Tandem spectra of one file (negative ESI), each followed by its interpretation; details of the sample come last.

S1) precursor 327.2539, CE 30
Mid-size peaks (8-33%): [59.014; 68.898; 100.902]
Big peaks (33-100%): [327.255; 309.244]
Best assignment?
Composition C19H35O4-; not identified further. Elutes at 187 s.
Fragment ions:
327.255: C19H35O4- (precursor)
309.244: C19H33O3- (loss of H2O)
59.014: C2H3O2-

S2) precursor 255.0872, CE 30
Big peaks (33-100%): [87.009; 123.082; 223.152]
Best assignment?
Composition C12H15O6-; not identified further. Elutes at 187 s.
Fragment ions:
123.082: C8H11O- (loss of C4H4O5)
87.009: C3H3O3- (loss of C9H12O3)

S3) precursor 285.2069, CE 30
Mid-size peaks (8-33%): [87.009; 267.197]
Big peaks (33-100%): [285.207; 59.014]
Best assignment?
Composition C16H29O4-; not identified further. Elutes at 187 s.
Fragment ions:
285.207: C16H29O4- (precursor)
267.197: C16H27O3- (loss of H2O)
87.009: C3H3O3- (loss of C13H26O)
59.014: C2H3O2-

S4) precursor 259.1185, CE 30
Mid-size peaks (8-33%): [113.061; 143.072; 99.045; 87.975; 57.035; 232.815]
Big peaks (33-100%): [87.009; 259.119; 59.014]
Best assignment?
Composition C12H19O6-; not identified further. Elutes at 188 s.
Fragment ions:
259.119: C12H19O6- (precursor)
143.072: C7H11O3- (loss of C5H8O3)
113.061: C6H9O2- (loss of C6H10O4)
99.045: C5H7O2- (loss of C7H12O4)
87.009: C3H3O3- (loss of C9H16O3)
59.014: C2H3O2-
57.035: C3H5O-

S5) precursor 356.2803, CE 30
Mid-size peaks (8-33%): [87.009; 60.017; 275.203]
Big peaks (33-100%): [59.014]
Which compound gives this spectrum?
Composition C20H38NO4-; not identified further. Elutes at 188 s.
Possible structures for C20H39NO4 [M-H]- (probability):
2-[2-(dioctylamino)-2-oxoethoxy]acetic acid, CCCCCCCCN(CCCCCCCC)C(=O)COCC(=O)O (0.10)
none of these (0.90)
Fragment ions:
87.009: C3H3O3-
59.014: C2H3O2-

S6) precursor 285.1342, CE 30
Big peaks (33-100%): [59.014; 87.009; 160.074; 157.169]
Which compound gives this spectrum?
Composition C14H21O6-; not identified further. Elutes at 188 s.
Fragment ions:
87.009: C3H3O3- (loss of C11H18O3)
59.014: C2H3O2-

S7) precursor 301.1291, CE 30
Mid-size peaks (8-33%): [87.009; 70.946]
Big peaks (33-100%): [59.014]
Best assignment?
Composition C14H21O7-; not identified further. Elutes at 188 s.
Fragment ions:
87.009: C3H3O3-
59.014: C2H3O2-

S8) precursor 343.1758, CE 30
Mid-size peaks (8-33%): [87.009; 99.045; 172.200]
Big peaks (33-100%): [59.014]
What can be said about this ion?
Composition C17H27O7-; not identified further. Elutes at 188 s.
Fragment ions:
99.045: C5H7O2-
87.009: C3H3O3-
59.014: C2H3O2-

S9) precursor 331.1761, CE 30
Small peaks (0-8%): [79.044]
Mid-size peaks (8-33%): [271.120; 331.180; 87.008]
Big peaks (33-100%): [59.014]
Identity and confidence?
Composition C16H27O7-; not identified further. Elutes at 188 s.
Fragment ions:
331.180: C16H27O7- (precursor)
271.120: C13H19O6- (loss of C3H8O)
87.008: C3H3O3-
59.014: C2H3O2-

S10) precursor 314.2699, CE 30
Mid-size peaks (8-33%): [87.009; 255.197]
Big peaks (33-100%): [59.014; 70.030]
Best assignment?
Composition C18H36NO3-; not identified further. Another ion of the same compound would help confirm this. Elutes at 188 s.
Fragment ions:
255.197: C15H27O3- (loss of C3H9N)
87.009: C3H3O3-
70.030: C3H4NO-
59.014: C2H3O2-

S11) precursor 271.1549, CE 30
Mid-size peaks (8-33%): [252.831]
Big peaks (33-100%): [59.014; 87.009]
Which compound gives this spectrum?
Composition C14H23O5-; not identified further. Elutes at 188 s.
Fragment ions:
87.009: C3H3O3- (loss of C11H20O2)
59.014: C2H3O2-

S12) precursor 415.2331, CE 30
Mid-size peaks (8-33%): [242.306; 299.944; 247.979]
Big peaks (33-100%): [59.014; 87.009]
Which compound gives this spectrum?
Composition C21H35O8-; not identified further. Elutes at 189 s.
Fragment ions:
87.009: C3H3O3-
59.014: C2H3O2-

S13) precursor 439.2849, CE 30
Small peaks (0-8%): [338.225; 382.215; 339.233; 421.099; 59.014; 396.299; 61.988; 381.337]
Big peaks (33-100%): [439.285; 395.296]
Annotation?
Likely formula C28H40O4 ([M-H]-, ion C28H39O4-). Elutes at 189 s.
Fragment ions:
439.285: C28H39O4- (precursor)
395.296: C27H39O2- (loss of CO2)
382.215: C24H30O4-•
339.233: C23H31O2- (loss of C5H8O2)
338.225: C23H30O2-•

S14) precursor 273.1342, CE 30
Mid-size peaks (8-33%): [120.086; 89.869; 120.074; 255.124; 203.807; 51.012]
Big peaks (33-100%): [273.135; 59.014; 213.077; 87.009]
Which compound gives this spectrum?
Composition C13H21O6-; not identified further. Elutes at 189 s.
Fragment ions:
273.135: C13H21O6- (precursor)
255.124: C13H19O5- (loss of H2O)
213.077: C10H13O5- (loss of C3H8O)
87.009: C3H3O3- (loss of C10H18O3)
59.014: C2H3O2-

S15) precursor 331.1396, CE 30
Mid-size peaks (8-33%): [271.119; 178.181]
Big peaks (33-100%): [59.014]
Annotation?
Composition C15H23O8-; not identified further. Elutes at 189 s.
Fragment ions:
271.119: C13H19O6- (loss of C2H4O2)
59.014: C2H3O2-

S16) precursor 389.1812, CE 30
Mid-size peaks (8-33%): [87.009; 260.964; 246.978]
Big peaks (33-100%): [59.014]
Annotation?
Composition C18H29O9-; not identified further. Elutes at 189 s.
Fragment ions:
87.009: C3H3O3-
59.014: C2H3O2-

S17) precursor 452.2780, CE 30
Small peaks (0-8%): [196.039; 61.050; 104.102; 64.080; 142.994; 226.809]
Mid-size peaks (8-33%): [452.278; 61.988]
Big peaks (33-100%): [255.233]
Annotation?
Level 3: LPE 16:0 | C21H44NO7P | [M-H]-. The spectrum gives chain length, not branching or attachment site. Elutes at 190 s.
Fragment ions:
452.278: C21H43NO7P- (precursor)
255.233: C16H31O2- (loss of C5H12NO5P)
196.039: C5H11NO5P-

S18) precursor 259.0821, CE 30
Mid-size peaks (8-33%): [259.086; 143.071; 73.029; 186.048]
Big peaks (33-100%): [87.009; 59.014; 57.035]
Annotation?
Composition C11H15O7-; not identified further. Elutes at 190 s.
Fragment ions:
143.071: C7H11O3- (loss of C4H4O4)
87.009: C3H3O3- (loss of C8H12O4)
73.029: C3H5O2- (loss of C8H10O5)
59.014: C2H3O2-
57.035: C3H5O-

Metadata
Acquired on: Thermo Orbitrap ID-X Tribrid
Method: negative mode lipidomics, C18
Run type: pooled QC
Run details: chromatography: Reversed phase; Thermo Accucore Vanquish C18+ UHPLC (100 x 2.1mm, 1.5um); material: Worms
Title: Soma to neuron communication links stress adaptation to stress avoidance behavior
